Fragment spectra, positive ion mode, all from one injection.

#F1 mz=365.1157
**+++ (above 20% of base peak)** 305.0950 [C15H17N2O3S+ loss of C2H4O2], 247.0744 [C9H15N2O4S+], 230.0479 [C9H12NO4S+], 198.0216 [C8H8NO3S+], 186.0581 [C8H12NO2S+], 184.0424 [C8H10NO2S+], 169.0428 [C7H9N2OS+], 126.0370 [C6H8NS+], 114.0371, 113.0344 [C4H5N2O2+]
**++ (5-20%)** 333.0898 [C16H17N2O4S+ loss of CH4O], 220.0425 [C11H10NO2S+], 154.0319 [C7H8NOS+], 134.0268 [C4H8NO2S+]
C17H21N2O5S+; most likely C17H20N2O5S as [M+H]+. No structure assigned. tR 234 s.

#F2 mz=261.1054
**+++ (above 20% of base peak)** 261.1054 [C14H17N2OS+ precursor], 143.0636 [C6H11N2S+], 126.0371 [C6H8NS+]
**++ (5-20%)** 243.0948 [C14H15N2S+ loss of H2O]
**+ (below 5%)** 187.0864, 136.0756, 127.0404, 110.0837
The ion is C14H17N2OS+. Likely class: Benzene and substituted derivatives. tR 238 s.

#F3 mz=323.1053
**+++ (above 20% of base peak)** 205.0639 [C7H13N2O3S+], 160.0425 [C6H10NO2S+], 114.0371 [C5H8NS+]
**++ (5-20%)** 159.0585 [C6H11N2OS+], 136.0755 [C8H10NO+]
**+ (below 5%)** 323.1057 [C15H19N2O4S+ precursor], 161.0461
C15H19N2O4S+; most likely C15H18N2O4S as [M+H]+. No structure assigned. tR 255 s.
Ranked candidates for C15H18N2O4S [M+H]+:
  CC1(C)SC(C(=O)NC(=O)Cc2ccccc2)NC1C(=O)O (in silico), p=0.17
  none of these, p=0.83

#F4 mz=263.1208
**+++ (above 20% of base peak)** 263.1209 [C14H19N2OS+ precursor], 128.0527 [C6H10NS+]
**++ (5-20%)** 145.0792 [C6H13N2S+]
**+ (below 5%)** 129.0560, 113.0292, 111.0915 [C6H11N2+], 102.0371
Ion formula probably C14H19N2OS+. tR 258 s.

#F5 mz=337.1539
**+++ (above 20% of base peak)** 201.1019 [C12H13N2O+], 136.0755 [C8H10NO+]
**++ (5-20%)** 319.1436 [C20H19N2O2+ loss of H2O], 219.1126 [C12H15N2O2+], 202.1054, 202.0859 [C12H12NO2+], 190.0860 [C11H12NO2+], 137.0788, 101.0708 [C4H9N2O+]
**+ (below 5%)** 120.0806
C20H21N2O3+; most likely C20H20N2O3 as [M+H]+. No structure assigned. tR 278 s.

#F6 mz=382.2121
**+++ (above 20% of base peak)** 319.1438 [C20H19N2O2+ loss of C2H9NO], 219.1127 [C12H15N2O2+], 202.0860 [C12H12NO2+], 201.1020 [C12H13N2O+], 136.0756 [C8H10NO+]
**++ (5-20%)** 337.1542 [C20H21N2O3+ loss of C2H7N], 202.1054, 190.0860 [C11H12NO2+], 101.0709 [C4H9N2O+]
**+ (below 5%)** 338.1575, 320.1471, 220.1160, 137.0788, 120.0805
Ion formula probably C22H28N3O3+. tR 280 s.

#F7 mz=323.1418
**+++ (above 20% of base peak)** 323.1422 [C16H23N2O3S+ precursor], 188.0737 [C8H14NO2S+], 177.1020 [C10H13N2O+], 160.0790 [C7H14NOS+], 128.0527 [C6H10NS+]
**++ (5-20%)** 263.1208 [C14H19N2OS+ loss of C2H4O2], 189.0774, 136.0756 [C8H10NO+], 114.0548 [C5H8NO2+]
**+ (below 5%)** 306.1158, 164.0527, 129.0560
C16H23N2O3S+; most likely C16H22N2O3S as [M+H]+. No structure assigned. tR 284 s.
Ranked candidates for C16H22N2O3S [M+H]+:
  COC(=O)C1NC(CNC(=O)Cc2ccccc2)SC1(C)C (in silico), p=0.15
  none of these, p=0.85

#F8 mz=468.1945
**+++ (above 20% of base peak)** 333.1264 [C17H21N2O3S+], 215.0848, 201.1019 [C12H13N2O+], 198.0581 [C9H12NO2S+]
**++ (5-20%)** 468.1947 [C25H30N3O4S+ precursor], 334.1298, 287.1207 [C16H19N2OS+], 174.0582 [C7H12NO2S+], 169.0793 [C8H13N2S+], 164.0527 [C9H10NS+], 160.0424 [C6H10NO2S+], 152.0526 [C8H10NS+], 136.0755 [C8H10NO+], 128.0527 [C6H10NS+]
C25H30N3O4S+; most likely C25H29N3O4S as [M+H]+. No structure assigned. tR 340 s.

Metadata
Sample origin: Mus musculus
Acquired on: Q Exactive
Extract: methanol-water (1:1), C18 fractions
Method: Q Exactive, C18 reverse phase, ESI positive, data-dependent MS/MS
Material: primary neuronal culture
Project: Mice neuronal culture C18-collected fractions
